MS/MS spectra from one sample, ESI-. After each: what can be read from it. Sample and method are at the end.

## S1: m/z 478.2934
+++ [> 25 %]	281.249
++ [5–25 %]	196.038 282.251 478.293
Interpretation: Composition C23H45NO7P-; not identified further. Class: Glycerophospholipids. Confidence 1.00. Retention 465 s.
Fragment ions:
- 478.293 = precursor
- 281.249 = C18H33O2-
- 196.038 = C5H11NO5P-

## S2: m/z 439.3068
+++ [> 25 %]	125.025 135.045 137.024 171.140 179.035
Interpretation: C25H43O6-; most likely C25H44O6 as [M-H]-. No structure assigned. Confidence 0.90. Retention 506 s.
Fragment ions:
- 179.035 = C9H7O4-
- 171.140 = C10H19O2-
- 137.024 = C7H5O3-
- 135.045 = C8H7O2-
- 125.025 = C6H5O3-

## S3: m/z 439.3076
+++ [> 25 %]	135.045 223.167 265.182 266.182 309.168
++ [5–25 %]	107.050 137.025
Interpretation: C25H43O6-; most likely C25H44O6 as [M-H]-. No structure assigned. Confidence 0.90. Retention 520 s.
Fragment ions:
- 265.182 = C16H25O3-
- 137.025 = C7H5O3-
- 135.045 = C8H7O2-
- 107.050 = C7H7O-

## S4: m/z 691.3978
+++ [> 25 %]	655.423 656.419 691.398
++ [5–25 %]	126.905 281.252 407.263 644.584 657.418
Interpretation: C39H60ClO8-; most likely C39H60O8 as [M+Cl]-. No structure assigned. Class: Benzene and substituted derivatives. Another ion of the same compound would help confirm this. Confidence 0.90. Retention 550 s.
Fragment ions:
- 691.398 = precursor
- 655.423 = C39H59O8-

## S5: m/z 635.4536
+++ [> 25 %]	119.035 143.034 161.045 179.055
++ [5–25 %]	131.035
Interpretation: Daucosterol, CCC(CCC(C)C1CCC2C3CC=C4CC(OC5OC(CO)C(O)C(O)C5O)CCC4(C)C3CCC12C)C(C)C or a close isomer (C35H60O6, [M+CH3COO]-). Class: Steroids and steroid derivatives. Confidence 0.91. Retention 652 s.
Possible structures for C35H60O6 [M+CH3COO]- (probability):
- Daucosterol, CCC(CCC(C)C1CCC2C3CC=C4CC(OC5OC(CO)C(O)C(O)C5O)CCC4(C)C3CCC12C)C(C)C: 42%
- CCC(CCC(C)C1CCC2C3CC=C4CC(OC5OC(CO)C(O)C(O)C5O)CCC4(C)C3CC(C)C12)C(C)C: 5%
- CCC(CCC(C)C1CCC2C1CCC1C3(C)CCC(OC4OC(CO)C(O)C(O)C4O)CC3=CCC21C)C(C)C: 4%
- other: 49%
Fragment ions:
- 179.055 = C6H11O6-
- 161.045 = C6H9O5-
- 143.034 = C6H7O4-
- 131.035 = C5H7O4-
- 119.035 = C4H7O4-

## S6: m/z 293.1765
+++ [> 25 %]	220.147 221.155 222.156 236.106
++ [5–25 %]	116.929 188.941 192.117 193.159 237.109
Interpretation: C17H25O4-; most likely C17H26O4 as [M-H]-. No structure assigned. Confidence 0.95. Retention 827 s.
Possible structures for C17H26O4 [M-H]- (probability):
- CC(C)(C)C1=CC(O)(CCC(=O)O)C=C(C(C)(C)C)C1=O: 33%
- 2-(3,5-ditert-butyl-4-hydroxyphenoxy)propanoic acid, CC(Oc1cc(C(C)(C)C)c(O)c(C(C)(C)C)c1)C(=O)O: 10%
- other: 57%
Fragment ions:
- 236.106 = C13H16O4-•
- 221.155 = C14H21O2-
- 220.147 = C14H20O2-•
- 193.159 = C13H21O-
- 192.117 = C12H16O2-•

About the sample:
Source: Asparagopsis taxiformis
Acquired on: Bruker timsTOF
Sample: sampling year: 2022; material: gametophyte thalli; time: Summer; chromatography: Reversed phase; Phenomenex Kinetex C18 (50 x 2.1mm,1.7um); month: 8
Project: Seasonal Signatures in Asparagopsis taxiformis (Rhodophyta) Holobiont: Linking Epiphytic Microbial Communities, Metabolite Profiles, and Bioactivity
